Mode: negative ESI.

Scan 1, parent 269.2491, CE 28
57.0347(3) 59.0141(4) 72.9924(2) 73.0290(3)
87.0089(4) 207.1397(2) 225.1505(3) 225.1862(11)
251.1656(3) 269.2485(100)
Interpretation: The ion is C17H33O2-. May be an in-source fragment. Retention time: 440 s.
Peak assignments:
57.0347 C3H5O-
59.0141 C2H3O2-
73.0290 C3H5O2-
225.1862 C14H25O2- (C3H8 lost)
269.2485 C17H33O2- precursor

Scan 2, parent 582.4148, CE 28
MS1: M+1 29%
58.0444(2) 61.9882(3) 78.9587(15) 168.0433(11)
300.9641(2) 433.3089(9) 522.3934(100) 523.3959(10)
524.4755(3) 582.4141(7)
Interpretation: The ion is C29H61NO8P-. Retention time: 441 s.
Peak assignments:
78.9587 O3P-
168.0433 C4H11NO4P-
433.3089 C23H46O5P-
522.3934 C27H57NO6P- (C2H4O2 lost)
582.4141 C29H61NO8P- precursor

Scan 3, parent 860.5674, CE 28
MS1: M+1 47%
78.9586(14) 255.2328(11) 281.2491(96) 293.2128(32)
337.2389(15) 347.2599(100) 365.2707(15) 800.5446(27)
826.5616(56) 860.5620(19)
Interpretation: Unknown. Retention time: 441 s.

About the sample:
Source: Mus musculus
Mass spectrometer: Thermo Q Exactive HF hybrid Orbitrap
Medium: standard chow diet
Material: liver
Project: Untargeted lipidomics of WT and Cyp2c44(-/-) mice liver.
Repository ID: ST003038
